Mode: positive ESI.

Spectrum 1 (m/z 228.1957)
main peaks, 15-100% at m/z 81.0705 [C6H9+ loss of C7H17NO2] / 83.0861 [C6H11+ loss of C7H15NO2] / 93.0704 [C7H9+ loss of C6H17NO2] / 95.0860 [C7H11+ loss of C6H15NO2] / 97.1016 [C7H13+ loss of C6H13NO2] / 109.1015 [C8H13+ loss of C5H13NO2] / 119.0857 [C9H11+ loss of C4H15NO2] / 133.1012 [C10H13+ loss of C3H13NO2] / 175.1481 [C13H19+ loss of 2 H2O + NH3] / 193.1587 [C13H21O+ loss of H2O + NH3].
other peaks, 0-15% at m/z 111.0807 [C7H11O+ loss of C6H15NO] / 147.1168 [C11H15+ loss of C2H11NO2] / 151.1481 [C11H19+ loss of C2H7NO2] / 228.1965 [C13H26NO2+ (precursor)].
Assignment: The ion is C13H26NO2+. Likely class: Fatty Acyls. tR 8.3 min.

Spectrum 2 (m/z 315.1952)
main peaks, 15-100% at m/z 93.0703 [C7H9+] / 95.0861 [C7H11+] / 107.0858 [C8H11+] / 109.1015 [C8H13+] / 119.0857 [C9H11+ loss of C11H16O3] / 121.1014 [C9H13+ loss of C11H14O3] / 131.0855 [C10H11+ loss of C10H16O3] / 133.1013 [C10H13+ loss of C10H14O3] / 145.1012 [C11H13+ loss of C9H14O3] / 159.1169 [C12H15+ loss of C8H12O3] / 269.1902 [C19H25O+ loss of CH2O2] / 297.1490 / 297.1852 [C20H25O2+ loss of H2O] / 315.1956 [C20H27O3+ (precursor)].
Assignment: The ion is C20H27O3+. tR 8.3 min.

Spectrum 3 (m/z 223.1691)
main peaks, 15-100% at m/z 81.0705 [C6H9+ loss of C8H14O2] / 95.0860 [C7H11+ loss of C7H12O2] / 107.0859 [C8H11+ loss of C6H12O2] / 109.1015 [C8H13+ loss of C6H10O2] / 121.1014 [C9H13+ loss of C5H10O2] / 123.0807 [C8H11O+ loss of C6H12O] / 147.1167 [C11H15+ loss of C3H8O2] / 161.1324 [C12H17+ loss of C2H6O2] / 163.1117 [C11H15O+ loss of C3H8O] / 163.1481 [C12H19+ loss of C2H4O2] / 165.1274 [C11H17O+ loss of C3H6O] / 187.1480 [C14H19+ loss of 2 H2O] / 205.1587 [C14H21O+ loss of H2O] / 223.1683 [C14H23O2+ (precursor)].
Assignment: The ion is C14H23O2+. tR 8.3 min.

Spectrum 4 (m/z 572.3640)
main peaks, 15-100% at m/z 103.0758 [C5H11O2+] / 131.0703 [C6H11O3+] / 189.1121 [C9H17O4+].
other peaks, 0-15% at m/z 113.0600 [C6H9O2+] / 115.0757 [C6H11O2+] / 117.0548 [C5H9O3+] / 117.0912 [C6H13O2+].
Assignment: Likely formula C26H50O12 ([M+NH4]+, ion C26H54NO12+). tR 8.3 min.

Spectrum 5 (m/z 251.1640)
main peaks, 15-100% at m/z 107.0858 [C8H11+ loss of C7H12O3] / 109.1015 [C8H13+ loss of C7H10O3] / 119.0857 [C9H11+ loss of C6H12O3] / 121.1014 [C9H13+ loss of C6H10O3] / 123.0806 [C8H11O+ loss of C7H12O2] / 133.1013 [C10H13+ loss of C5H10O3] / 147.1169 [C11H15+ loss of C4H8O3] / 187.1481 [C14H19+ loss of CH2O2 + H2O] / 191.1431 [C13H19O+ loss of C2H4O2] / 205.1222 [C13H17O2+ loss of C2H6O] / 205.1586 [C14H21O+ loss of CH2O2] / 233.1175 / 233.1534 [C15H21O2+ loss of H2O] / 251.1633 [C15H23O3+ (precursor)].
Assignment: Likely formula C15H22O3 ([M+H]+, ion C15H23O3+). tR 8.3 min.

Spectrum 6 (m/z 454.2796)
main peaks, 15-100% at m/z 197.1323 [C15H17+] / 239.1429 [C17H19O+] / 281.1896 / 299.2002 / 359.2213 [C22H31O4+ loss of C2H9NO3].
other peaks, 0-15% at m/z 85.0653 [C5H9O+] / 111.0807 [C7H11O+] / 187.1116 [C13H15O+] / 211.1479 [C16H19+] / 215.1429 [C15H19O+] / 221.1323 [C17H17+] / 239.1794 [C18H23+] / 253.1948 / 257.1534.
Assignment: Likely formula C24H36O7 ([M+NH4]+, ion C24H40NO7+). tR 8.3 min.

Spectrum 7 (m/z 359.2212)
main peaks, 15-100% at m/z 111.0807 [C7H11O+] / 147.0804 [C10H11O+] / 155.0854 [C12H11+] / 159.1167 [C12H15+] / 187.1116 [C13H15O+ loss of C9H16O3] / 197.1324 [C15H17+ loss of C7H14O4] / 199.1116 [C14H15O+ loss of C8H16O3] / 211.1480 [C16H19+ loss of C6H12O4] / 215.1429 [C15H19O+ loss of C7H12O3] / 221.1324 / 239.1429 [C17H19O+ loss of C5H12O3] / 281.1897 [C20H25O+ loss of C2H6O3] / 299.2001 [C20H27O2+ loss of C2H4O2] / 359.2212 [C22H31O4+ (precursor)].
Assignment: The ion is C22H31O4+. tR 8.3 min.

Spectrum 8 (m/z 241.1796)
main peaks, 15-100% at m/z 95.0860 [C7H11+ loss of C7H14O3] / 99.0444 [C5H7O2+ loss of C9H18O] / 107.0858 [C8H11+ loss of C6H14O3] / 109.1014 [C8H13+ loss of C6H12O3] / 121.1013 [C9H13+ loss of C5H12O3] / 147.1167 [C11H15+ loss of C3H10O3] / 161.1324 [C12H17+ loss of C2H8O3] / 163.1480 [C12H19+ loss of C2H6O3] / 165.1273 [C11H17O+ loss of C3H8O2] / 205.1586 [C14H21O+ loss of 2 H2O] / 223.1691 [C14H23O2+ loss of H2O].
other peaks, 0-15% at m/z 81.0704 [C6H9+ loss of C8H16O3] / 177.1637 [C13H21+ loss of CH2O2 + H2O] / 187.1481 [C14H19+ loss of 3 H2O].
Assignment: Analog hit: 7-methylidene-10-oxo-4-propan-2-ylundec-5-enoic acid | C=C(C=CC(CCC(=O)O)C(C)C)CCC(C)=O | [M+H]+ | delta -12.0000 | -C. Likely C14H24O3, observed as [M+H]+. The formula is firmer than the structure. tR 8.3 min.

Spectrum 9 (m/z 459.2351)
main peaks, 15-100% at m/z 339.1931 [C20H28NaO3+ loss of C4H8O4] / 399.2142 [C22H32NaO5+ loss of C2H4O2] / 459.2352 [C24H36NaO7+ (precursor)].
Assignment: Likely formula C24H36O7 ([M+Na]+, ion C24H36NaO7+). Another ion of the same compound would help confirm this. tR 8.4 min.

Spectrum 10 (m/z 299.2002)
main peaks, 15-100% at m/z 93.0703 [C7H9+] / 95.0860 [C7H11+] / 107.0858 [C8H11+ loss of C12H16O2] / 109.1016 [C8H13+ loss of C12H14O2] / 119.0858 [C9H11+ loss of C11H16O2] / 133.1012 [C10H13+ loss of C10H14O2] / 197.1324 [C15H17+ loss of C5H10O2] / 199.1117 [C14H15O+ loss of C6H12O] / 211.1483 [C16H19+ loss of C4H8O2] / 239.1432 [C17H19O+ loss of C3H8O] / 241.1582 [C17H21O+ loss of C3H6O] / 253.1956 [C19H25+ loss of CH2O2] / 281.1927 / 299.2006 [C20H27O2+ (precursor)].
Assignment: The ion is C20H27O2+. May be an in-source fragment of scan 6. tR 8.4 min.

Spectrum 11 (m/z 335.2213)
main peaks, 15-100% at m/z 93.0703 [C7H9+] / 95.0860 [C7H11+] / 107.0859 [C8H11+] / 109.1014 [C8H13+] / 119.0858 [C9H11+] / 121.1014 [C9H13+] / 133.1011 [C10H13+] / 145.1012 [C11H13+ loss of C9H18O4] / 147.1167 [C11H15+ loss of C9H16O4] / 271.2056 [C19H27O+ loss of CH2O2 + H2O] / 289.2163 / 299.2007 [C20H27O2+ loss of 2 H2O] / 317.2113 [C20H29O3+ loss of H2O] / 335.2215 [C20H31O4+ (precursor)].
Assignment: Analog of 5-[2-(furan-3-yl)ethyl]-8a-(hydroxymethyl)-5,6-dimethyl-3,4,4a,6,7,8-hexahydronaphthalene-1-carboxylic acid (CC1CCC2(CO)C(C(=O)O)=CCCC2C1(C)CCc1ccoc1); mass difference +2.0157, +H2. Ion C20H31O4+, neutral C20H30O4. Treat the relationship as a lead only. tR 8.4 min.

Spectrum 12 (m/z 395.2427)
main peaks, 15-100% at m/z 81.0705 [C6H9+] / 95.0859 [C7H11+] / 105.0701 [C8H9+] / 107.0858 [C8H11+] / 109.1015 [C8H13+] / 119.0858 [C9H11+] / 121.1013 [C9H13+] / 137.0960 [C9H13O+] / 145.1011 [C11H13+] / 147.1168 [C11H15+] / 159.1171 [C12H15+] / 163.1116 [C11H15O+] / 271.2057 [C19H27O+ loss of C3H8O5] / 299.1996.
Assignment: Likely formula C22H34O6 ([M+H]+, ion C22H35O6+). tR 8.4 min.

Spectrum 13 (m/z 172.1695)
main peaks, 15-100% at m/z 116.1072 [C6H14NO+ loss of C4H8] / 130.1591 [C8H20N+ loss of C2H2O] / 172.1695 [C10H22NO+ (precursor)].
other peaks, 0-15% at m/z 88.9530 / 100.1124 [C6H14N+ loss of C4H8O] / 101.1156 / 109.1014 [C8H13+ loss of C2H9NO] / 112.0760 / 128.0708 / 148.9771 / 154.0865.
Assignment: Likely formula C10H21NO ([M+H]+, ion C10H22NO+). Likely class: Carboxylic acids and derivatives. tR 8.4 min.
Candidates for C10H21NO [M+H]+, with the chance of each: N,N-Dibutylacetamide, CCCCN(CCCC)C(C)=O 17% | something else 83%

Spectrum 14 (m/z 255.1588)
main peaks, 15-100% at m/z 109.1015 [C8H13+ loss of C6H10O4] / 195.1379 [C12H19O2+ loss of C2H4O2].
other peaks, 0-15% at m/z 95.0860 [C7H11+ loss of C7H12O4] / 107.0859 [C8H11+ loss of C6H12O4] / 111.0808 [C7H11O+ loss of C7H12O3] / 125.0962 [C8H13O+ loss of C6H10O3] / 135.0805 [C9H11O+ loss of C5H12O3] / 137.0961 [C9H13O+ loss of C5H10O3] / 139.0753 [C8H11O2+ loss of C6H12O2] / 149.1325 [C11H17+ loss of C3H6O4] / 151.1481 [C11H19+ loss of C3H4O4] / 167.1430 [C11H19O+ loss of C3H4O3] / 191.1431 [C13H19O+ loss of CH2O2 + H2O] / 255.1587 [C14H23O4+ (precursor)].
Assignment: The ion is C14H23O4+. tR 8.4 min.

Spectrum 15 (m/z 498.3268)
main peaks, 15-100% at m/z 115.0756 [C6H11O2+] / 117.0549 [C5H9O3+].
other peaks, 0-15% at m/z 97.0652 [C6H9O+] / 117.0912 [C6H13O2+] / 155.1067 [C9H15O2+] / 173.1172 [C9H17O3+] / 175.0965 [C8H15O4+] / 231.1587 [C12H23O4+].
Assignment: Likely formula C23H44O10 ([M+NH4]+, ion C23H48NO10+). tR 8.4 min.

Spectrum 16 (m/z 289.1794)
main peaks, 15-100% at m/z 271.1691 [C18H23O2+ loss of H2O] / 289.1795 [C18H25O3+ (precursor)].
other peaks, 0-15% at m/z 93.0704 [C7H9+ loss of C11H16O3] / 95.0860 [C7H11+ loss of C11H14O3] / 107.0859 [C8H11+ loss of C10H14O3] / 119.0858 [C9H11+ loss of C9H14O3] / 121.1013 [C9H13+ loss of C9H12O3] / 145.1012 [C11H13+ loss of C7H12O3] / 157.1013 [C12H13+ loss of C6H12O3] / 225.1273 [C16H17O+ loss of C2H8O2] / 229.1586 [C16H21O+ loss of C2H4O2] / 243.1378 [C16H19O2+ loss of C2H6O] / 243.1746 [C17H23O+ loss of CH2O2] / 271.1343.
Assignment: The ion is C18H25O3+. tR 8.4 min.

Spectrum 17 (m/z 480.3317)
main peaks, 15-100% at m/z 90.0553 [C3H8NO2+] / 172.0965 [C8H14NO3+ (piece *C(C)CCC(=O)NC(C)C(=O)O)] / 199.1478 [C15H19+] / 209.1322 [C16H17+] / 213.1634 [C16H21+] / 227.1429 [C16H19O+] / 227.1783 / 319.2414 / 337.2520 / 426.2996 [C27H40NO3+ loss of 3 H2O].
other peaks, 0-15% at m/z 145.1010 [C11H13+] / 159.1166 [C12H15+] / 211.1478 [C16H19+] / 225.1633 [C17H21+].
Assignment: Putatively Ala-CA (C27H45NO6, [M+H]+): C12(C)C(O)CC3C(C(O)CC4CC(O)CCC43C)C1CCC2C(C)CCC(=O)NC(C)C(=O)O. tR 8.4 min.

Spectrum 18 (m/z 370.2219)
main peaks, 15-100% at m/z 97.1016 [C7H13+] / 121.0286 [C7H5O2+] / 223.0600 / 289.1799 [C18H25O3+ loss of CH7NO3] / 335.1851 [C19H27O5+ loss of H2O + NH3].
other peaks, 0-15% at m/z 97.0652 [C6H9O+] / 103.0393 [C4H7O3+] / 111.1171 [C8H15+] / 121.1012 [C9H13+] / 139.1117 [C9H15O+] / 157.1223 [C9H17O2+] / 177.0547 [C10H9O3+ loss of C9H23NO3] / 299.2000 / 317.2114.
Assignment: Likely formula C19H28O6 ([M+NH4]+, ion C19H32NO6+). tR 8.4 min.

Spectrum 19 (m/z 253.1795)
main peaks, 15-100% at m/z 95.0859 [C7H11+ loss of C8H14O3] / 107.0858 [C8H11+ loss of C7H14O3] / 109.0650 [C7H9O+ loss of C8H16O2] / 109.1014 [C8H13+ loss of C7H12O3] / 119.0857 [C9H11+ loss of C6H14O3] / 121.1013 [C9H13+ loss of C6H12O3] / 135.1168 [C10H15+ loss of C5H10O3] / 137.0961 [C9H13O+ loss of C6H12O2] / 149.1324 [C11H17+ loss of C4H8O3] / 159.1167 [C12H15+ loss of C3H10O3] / 177.1272 [C12H17O+ loss of C3H8O2] / 235.1326 / 235.1690 [C15H23O2+ loss of H2O] / 253.1794 [C15H25O3+ (precursor)].
Assignment: The ion is C15H25O3+. tR 8.4 min.

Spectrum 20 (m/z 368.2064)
main peaks, 15-100% at m/z 95.0860 [C7H11+] / 103.0394 [C4H7O3+] / 109.1015 [C8H13+] / 121.0650 [C8H9O+] / 133.0648 [C9H9O+] / 135.0804 [C9H11O+] / 137.0961 [C9H13O+] / 155.1066 [C9H15O2+] / 161.0597 [C10H9O2+] / 223.0604 [C11H11O5+ loss of C8H19NO] / 223.0957 / 237.1119 [C13H17O4+ loss of C6H13NO2] / 305.1748 [C18H25O4+ loss of CH5NO2] / 333.1698 [C19H25O5+ loss of H2O + NH3].
Assignment: Likely formula C19H26O6 ([M+NH4]+, ion C19H30NO6+). tR 8.5 min.

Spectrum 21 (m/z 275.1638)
main peaks, 15-100% at m/z 107.0858 [C8H11+ loss of C9H12O3] / 133.1012 [C10H13+ loss of C7H10O3] / 145.1012 [C11H13+ loss of C6H10O3] / 157.1012 [C12H13+ loss of C5H10O3] / 159.1170 [C12H15+ loss of C5H8O3] / 211.1479 [C16H19+ loss of CH2O2 + H2O] / 215.1066 [C14H15O2+ loss of C3H8O] / 215.1429 [C15H19O+ loss of C2H4O2] / 217.1586 [C15H21O+ loss of C2H2O2] / 229.1586 [C16H21O+ loss of CH2O2] / 257.1173 / 257.1538 [C17H21O2+ loss of H2O] / 275.1642 [C17H23O3+ (precursor)].
other peaks, 0-15% at m/z 239.1428 [C17H19O+ loss of 2 H2O].
Assignment: The ion is C17H23O3+. tR 8.5 min.

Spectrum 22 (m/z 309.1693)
main peaks, 15-100% at m/z 81.0705 [C6H9+] / 95.0860 [C7H11+] / 107.0858 [C8H11+] / 109.0651 [C7H9O+] / 111.0808 [C7H11O+ loss of C10H14O4] / 113.0963 [C7H13O+ loss of C10H12O4] / 119.0858 [C9H11+ loss of C8H14O5] / 121.0649 [C8H9O+ loss of C9H16O4] / 121.1013 [C9H13+ loss of C8H12O5] / 123.0806 [C8H11O+ loss of C9H14O4] / 147.0804 [C10H11O+ loss of C7H14O4] / 273.1848 / 291.1955 / 309.1677 [C17H25O5+ (precursor)].
Assignment: The ion is C17H25O5+. tR 8.5 min.

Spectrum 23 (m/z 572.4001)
main peaks, 15-100% at m/z 131.0704 [C6H11O3+].
other peaks, 0-15% at m/z 103.0758 [C5H11O2+] / 117.0549 [C5H9O3+] / 117.0913 [C6H13O2+] / 175.1329 [C9H19O3+] / 189.1121 [C9H17O4+].
Assignment: Likely formula C27H54O11 ([M+NH4]+, ion C27H58NO11+). Likely class: Organooxygen compounds. tR 8.5 min.
Candidates for C27H54O11 [M+NH4]+, with the chance of each: CC(O)COC(C)COC(C)COC(C)COC(C)COC(C)COC(C)COC(C)COC(C)C(=O)O (in silico) 21% | CC(O)COC(C)COC(C)COC(C)C(=O)OC(C)COC(C)COC(C)COC(C)COC(C)CO 6% | CC(O)COC(C)COC(C)COC(C)COC(C)COC(C)COC(C)COC(C)COCCC(=O)O 4% | something else 69%

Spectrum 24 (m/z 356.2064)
main peaks, 15-100% at m/z 103.0394 [C4H7O3+] / 121.0650 [C8H9O+] / 177.0548 [C10H9O3+ loss of C8H21NO3] / 219.1380 [C14H19O2+ loss of C4H11NO4] / 223.0964 [C12H15O4+ loss of C6H15NO2] / 265.1436 [C15H21O4+ loss of C3H9NO2] / 321.1703 [C18H25O5+ loss of H2O + NH3] / 321.2061.
other peaks, 0-15% at m/z 151.0753 [C9H11O2+] / 177.0909 [C11H13O2+ loss of C7H17NO4] / 233.1540 [C15H21O2+ loss of C3H9NO4] / 275.2008 / 279.1596 [C16H23O4+ loss of C2H7NO2] / 303.1956.
Assignment: Likely formula C18H26O6 ([M+NH4]+, ion C18H30NO6+). tR 8.5 min.

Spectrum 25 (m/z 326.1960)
main peaks, 15-100% at m/z 97.1016 [C7H13+] / 103.0393 [C4H7O3+] / 111.1171 [C8H15+] / 113.0964 [C7H13O+] / 135.0806 [C9H11O+ loss of C8H17NO4] / 139.1118 [C9H15O+ loss of C8H13NO4] / 157.1023 [C12H13+ loss of C5H15NO5] / 157.1223 [C9H17O2+ loss of C8H11NO3] / 179.0339 [C9H7O4+ loss of C8H21NO] / 273.0895 / 273.1490 [C17H21O3+ loss of 2 H2O + NH3] / 291.1593 [C17H23O4+ loss of H2O + NH3].
other peaks, 0-15% at m/z 231.1379 [C15H19O2+ loss of C2H9NO3] / 309.1698 [C17H25O5+ loss of NH3].
Assignment: The ion is C17H28NO5+. tR 8.5 min.

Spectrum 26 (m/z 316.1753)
main peaks, 15-100% at m/z 145.1013 [C11H13+ loss of C4H13NO6] / 149.0961 [C10H13O+ loss of C5H13NO5] / 165.0910 [C10H13O2+ loss of C5H13NO4] / 189.0910 [C12H13O2+ loss of C3H13NO4] / 191.1067 [C12H15O2+ loss of C3H11NO4] / 205.1223 [C13H17O2+ loss of C2H9NO4] / 221.1172 [C13H17O3+ loss of C2H9NO3] / 223.1328 [C13H19O3+ loss of C2H7NO3] / 225.1120 [C12H17O4+ loss of C3H9NO2] / 235.0959 [C13H15O4+ loss of C2H11NO2] / 249.1120 [C14H17O4+ loss of CH9NO2] / 267.1227 [C14H19O5+ loss of CH7NO] / 285.1332 [C14H21O6+ loss of CH5N] / 299.1490 [C15H23O6+ loss of NH3].
Assignment: Likely formula C15H22O6 ([M+NH4]+, ion C15H26NO6+). tR 8.5 min.

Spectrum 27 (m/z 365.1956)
main peaks, 15-100% at m/z 81.0704 [C6H9+] / 161.0960 [C11H13O+] / 231.1378 [C15H19O2+ loss of C5H10O4] / 255.1741 [C18H23O+ loss of C2H6O5] / 283.1691 [C19H23O2+ loss of CH6O4] / 329.1745 [C20H25O4+ loss of 2 H2O] / 347.1851 [C20H27O5+ loss of H2O].
other peaks, 0-15% at m/z 95.0859 [C7H11+] / 107.0858 [C8H11+] / 159.1168 [C12H15+] / 187.0753 [C12H11O2+ loss of C8H18O4] / 189.0909 [C12H13O2+ loss of C8H16O4] / 265.1587 [C19H21O+ loss of CH8O5] / 311.1639 [C20H23O3+ loss of 3 H2O].
Assignment: Likely formula C20H28O6 ([M+H]+, ion C20H29O6+). tR 8.6 min.

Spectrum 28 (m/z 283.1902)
main peaks, 15-100% at m/z 95.0860 [C7H11+ loss of C9H16O4] / 109.1015 [C8H13+ loss of C8H14O4] / 111.0807 [C7H11O+ loss of C9H16O3] / 137.0961 [C9H13O+ loss of C7H14O3] / 155.1066 [C9H15O2+ loss of C7H12O2] / 219.1742 [C15H23O+ loss of CH2O2 + H2O] / 229.1586 [C16H21O+ loss of 3 H2O] / 237.1847 [C15H25O2+ loss of CH2O2] / 247.1691 [C16H23O2+ loss of 2 H2O] / 265.1794 [C16H25O3+ loss of H2O].
other peaks, 0-15% at m/z 107.0858 [C8H11+ loss of C8H16O4] / 135.1169 [C10H15+ loss of C6H12O4] / 201.1636 [C15H21+ loss of CH6O4] / 211.1479 [C16H19+ loss of H8O4].
Assignment: The ion is C16H27O4+. tR 8.6 min.

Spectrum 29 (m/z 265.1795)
main peaks, 15-100% at m/z 95.0860 [C7H11+ loss of C9H14O3] / 107.0859 [C8H11+ loss of C8H14O3] / 109.1015 [C8H13+ loss of C8H12O3] / 119.0858 [C9H11+ loss of C7H14O3] / 133.1011 [C10H13+ loss of C6H12O3] / 137.0961 [C9H13O+ loss of C7H12O2] / 145.1011 [C11H13+ loss of C5H12O3] / 147.1168 [C11H15+ loss of C5H10O3] / 191.1430 [C13H19O+ loss of C3H6O2] / 205.1585 [C14H21O+ loss of C2H4O2] / 219.1739 [C15H23O+ loss of CH2O2] / 229.1582 [C16H21O+ loss of 2 H2O] / 247.1694 [C16H23O2+ loss of H2O] / 265.1800 [C16H25O3+ (precursor)].
Assignment: The ion is C16H25O3+. tR 8.6 min.

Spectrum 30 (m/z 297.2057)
main peaks, 15-100% at m/z 95.0860 [C7H11+] / 107.0858 [C8H11+ loss of C9H18O4] / 109.1015 [C8H13+ loss of C9H16O4] / 119.0857 [C9H11+ loss of C8H18O4] / 121.1013 [C9H13+ loss of C8H16O4] / 133.1013 [C10H13+ loss of C7H16O4] / 135.1169 [C10H15+ loss of C7H14O4] / 145.1012 [C11H13+ loss of C6H16O4] / 161.1325 [C12H17+ loss of C5H12O4] / 173.1325 / 175.1482 [C13H19+ loss of C4H10O4] / 215.1793 [C16H23+ loss of CH6O4] / 233.1897 [C16H25O+ loss of CH2O2 + H2O] / 279.1959 [C17H27O3+ loss of H2O].
Assignment: The ion is C17H29O4+. tR 8.7 min.

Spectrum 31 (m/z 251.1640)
main peaks, 15-100% at m/z 95.0860 [C7H11+ loss of C8H12O3] / 107.0495 [C7H7O+ loss of C8H16O2] / 107.0858 [C8H11+ loss of C7H12O3] / 109.1014 [C8H13+ loss of C7H10O3] / 119.0856 [C9H11+ loss of C6H12O3] / 121.1013 [C9H13+ loss of C6H10O3] / 133.1012 [C10H13+ loss of C5H10O3] / 147.1167 [C11H15+ loss of C4H8O3] / 149.0961 [C10H13O+ loss of C5H10O2] / 173.1326 [C13H17+ loss of C2H6O3] / 191.1431 [C13H19O+ loss of C2H4O2] / 205.1587 [C14H21O+ loss of CH2O2] / 233.1535 [C15H21O2+ loss of H2O] / 251.1642 [C15H23O3+ (precursor)].
Assignment: Likely formula C15H22O3 ([M+H]+, ion C15H23O3+). Likely class: Prenol lipids. tR 8.7 min.

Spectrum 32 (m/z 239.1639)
main peaks, 15-100% at m/z 81.0704 [C6H9+ loss of C8H14O3] / 95.0860 [C7H11+ loss of C7H12O3] / 107.0858 [C8H11+ loss of C6H12O3] / 109.0650 [C7H9O+ loss of C7H14O2] / 109.1015 [C8H13+ loss of C6H10O3] / 119.0857 [C9H11+ loss of C5H12O3] / 121.1013 [C9H13+ loss of C5H10O3] / 123.0807 [C8H11O+ loss of C6H12O2] / 133.1012 [C10H13+ loss of C4H10O3] / 175.1481 [C13H19+ loss of CH2O2 + H2O] / 179.1428 [C12H19O+ loss of C2H4O2] / 193.1587 [C13H21O+ loss of CH2O2] / 221.1535 [C14H21O2+ loss of H2O] / 239.1644 [C14H23O3+ (precursor)].
Assignment: The ion is C14H23O3+. tR 8.7 min.

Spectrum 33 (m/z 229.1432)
main peaks, 15-100% at m/z 81.0704 [C6H9+ loss of C6H12O4] / 83.0498 [C5H7O+ loss of C7H14O3] / 83.0861 [C6H11+ loss of C6H10O4] / 91.0217 / 95.0860 [C7H11+ loss of C5H10O4] / 109.1015 [C8H13+ loss of C4H8O4] / 111.0443 [C6H7O2+ loss of C6H14O2] / 115.0756 [C6H11O2+ loss of C6H10O2] / 123.1170 [C9H15+ loss of C3H6O4] / 129.0547 [C6H9O3+ loss of C6H12O] / 143.0704 [C7H11O3+ loss of C5H10O] / 161.0808 [C7H13O4+ loss of C5H8] / 175.1480 / 229.1429 [C12H21O4+ (precursor)].
Assignment: The ion is C12H21O4+. tR 8.7 min.

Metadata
Source given for the study: environmental samples
Mass spectrometer: Q Exactive
Study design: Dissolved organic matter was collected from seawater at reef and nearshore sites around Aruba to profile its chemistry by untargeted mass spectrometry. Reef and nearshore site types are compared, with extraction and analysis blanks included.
Depth (m): 11
Setting: nearshore
Material: seawater dissolved organic matter
Extract: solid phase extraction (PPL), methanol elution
Method: C18 reverse phase, Q Exactive
Project: DOM samples from Aruba 2019
